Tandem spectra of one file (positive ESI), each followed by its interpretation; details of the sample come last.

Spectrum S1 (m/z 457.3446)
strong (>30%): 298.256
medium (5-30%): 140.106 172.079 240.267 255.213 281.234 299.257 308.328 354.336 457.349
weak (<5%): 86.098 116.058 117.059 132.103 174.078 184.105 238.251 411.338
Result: Ion C25H49N2O3S+, likely [M+H]+ of C25H48N2O3S; structure open. Elutes at 8.6 min.
Annotated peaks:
457.349: precursor
354.336: C22H44NO2+
298.256: C18H36NS+
255.213: C16H31S+
240.267: C16H34N+
172.079: C8H14NOS+

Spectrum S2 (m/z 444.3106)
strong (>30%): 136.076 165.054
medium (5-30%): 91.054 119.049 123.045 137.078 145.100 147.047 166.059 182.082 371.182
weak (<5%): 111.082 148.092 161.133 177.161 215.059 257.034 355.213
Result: Ion C27H42NO4+, likely [M+H]+ of C27H41NO4; structure open. Class: Carboxylic acids and derivatives. Elutes at 7.3 min.
Annotated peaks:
182.082: C9H12NO3+
165.054: C9H9O3+
161.133: C12H17+
136.076: C8H10NO+
123.045: C7H7O2+
119.049: C8H7O+
91.054: C7H7+

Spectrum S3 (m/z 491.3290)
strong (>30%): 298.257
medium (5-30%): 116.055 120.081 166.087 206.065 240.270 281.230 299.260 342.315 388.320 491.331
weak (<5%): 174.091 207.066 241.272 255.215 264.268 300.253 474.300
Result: Ion C28H47N2O3S+, likely [M+H]+ of C28H46N2O3S; structure open. Elutes at 8.7 min.
Annotated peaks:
491.331: precursor
388.320: C25H42NO2+
342.315: C24H40N+
300.253: C17H34NO3+
298.257: C18H36NS+
281.230: C18H33S+
264.268: C18H34N+
174.091: C11H12NO+
166.087: C9H12NO2+
120.081: C8H10N+
Candidates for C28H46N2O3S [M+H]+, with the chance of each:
CCCCCCCCCCCCCCCC1NC(C(=O)NC(Cc2ccccc2)C(=O)O)CS1 (in silico), p=19%
not listed, p=81%

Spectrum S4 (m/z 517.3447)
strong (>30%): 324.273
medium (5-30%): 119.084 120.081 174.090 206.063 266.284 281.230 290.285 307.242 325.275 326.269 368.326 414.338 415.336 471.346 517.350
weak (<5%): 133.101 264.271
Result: Ion C30H49N2O3S+, likely [M+H]+ of C30H48N2O3S; structure open. Class: Carboxylic acids and derivatives. Elutes at 8.8 min.
Annotated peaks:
517.350: precursor
326.269: C19H36NO3+
324.273: C20H38NS+
290.285: C20H36N+
281.230: C18H33S+
266.284: C18H36N+
206.063: C11H12NOS+
174.090: C11H12NO+
133.101: C10H13+
120.081: C8H10N+
Candidates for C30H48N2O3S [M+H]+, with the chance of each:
CCCCCC=CCC=CCCCCCCCCNC(CS)C(=O)NC(Cc1ccccc1)C(=O)O (in silico), p=16%
O=C(O)C(Cc1ccccc1)NC(=O)C1CSC2(CCCCCCCCCCCCCCCCC2)N1 (in silico), p=5%
not listed, p=79%

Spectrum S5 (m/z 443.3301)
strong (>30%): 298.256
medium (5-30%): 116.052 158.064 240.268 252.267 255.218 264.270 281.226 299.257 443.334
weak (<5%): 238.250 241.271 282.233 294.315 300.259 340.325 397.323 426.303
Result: Ion C24H47N2O3S+, likely [M+H]+ of C24H46N2O3S; structure open. Class: Carboxylic acids and derivatives. Elutes at 8.6 min.
Annotated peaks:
443.334: precursor
397.323: C23H45N2OS+
298.256: C18H36NS+
294.315: C20H40N+
281.226: C21H29+
240.268: C16H34N+
158.064: C7H12NOS+
116.052: C5H10NS+
Candidates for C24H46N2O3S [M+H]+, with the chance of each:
CCCCCCCCCCCCCCCC1NC(C(=O)NC(C(=O)O)C(C)C)CS1 (in silico), p=17%
CCCCCCCCC=CCCCCCCNC(CS)C(=O)NC(C(=O)O)C(C)C (in silico), p=6%
not listed, p=77%

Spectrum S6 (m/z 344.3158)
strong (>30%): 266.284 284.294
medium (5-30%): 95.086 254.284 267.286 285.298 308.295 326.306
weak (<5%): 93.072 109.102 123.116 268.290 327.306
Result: Lipid Cer 20:0;O2 (C20H41NO3, [M+H]+); chains and positions are not fixed. Elutes at 7.2 min.
Annotated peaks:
326.306: C20H40NO2+
308.295: C20H38NO+
284.294: C18H38NO+
266.284: C18H36N+
254.284: C17H36N+

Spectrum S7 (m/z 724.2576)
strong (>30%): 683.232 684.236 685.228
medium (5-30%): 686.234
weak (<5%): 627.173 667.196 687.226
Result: Precursor ion composition C33H37F2N9O6P+; no structure assigned. Elutes at 9.1 min.
Annotated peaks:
683.232: C31H34F2N8O6P+
667.196: C30H30F2N8O6P+

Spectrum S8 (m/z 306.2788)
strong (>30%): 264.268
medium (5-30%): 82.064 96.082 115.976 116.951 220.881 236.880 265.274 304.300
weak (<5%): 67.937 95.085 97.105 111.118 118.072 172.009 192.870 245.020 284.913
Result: Composition C20H36NO+; not identified further. Elutes at 7.0 min.
Annotated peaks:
264.268: C18H34N+
82.064: C5H8N+

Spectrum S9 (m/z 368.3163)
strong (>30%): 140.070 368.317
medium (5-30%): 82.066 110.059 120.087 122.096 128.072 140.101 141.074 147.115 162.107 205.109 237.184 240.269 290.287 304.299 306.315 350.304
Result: Composition C22H42NO3+; not identified further. Elutes at 8.4 min.
Annotated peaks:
368.317: precursor
350.304: C22H40NO2+
306.315: C21H40N+
304.299: C21H38N+
240.269: C16H34N+
237.184: C15H25O2+
140.070: C7H10NO2+
122.096: C8H12N+
110.059: C6H8NO+
82.066: C5H8N+

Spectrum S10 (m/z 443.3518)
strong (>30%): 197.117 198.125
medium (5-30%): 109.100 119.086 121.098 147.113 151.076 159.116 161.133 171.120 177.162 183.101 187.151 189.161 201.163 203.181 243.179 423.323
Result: Composition C29H47O3+; not identified further. Elutes at 6.1 min.
Annotated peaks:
201.163: C15H21+
197.117: C11H17O3+
183.101: C10H15O3+
159.116: C12H15+
151.076: C9H11O2+
119.086: C9H11+

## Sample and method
Organism: Mus musculus
Mass spectrometer: impact
Sample metadata: extract: methanol-water (1:1); health: healthy; material: caecum tissue; method: C18 RP-UHPLC, Bruker Maxis Impact, positive ESI
Study: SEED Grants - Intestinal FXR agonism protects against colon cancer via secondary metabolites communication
Tags: SEED Grants, Mouse, GNPS, Metabolomics
Accession: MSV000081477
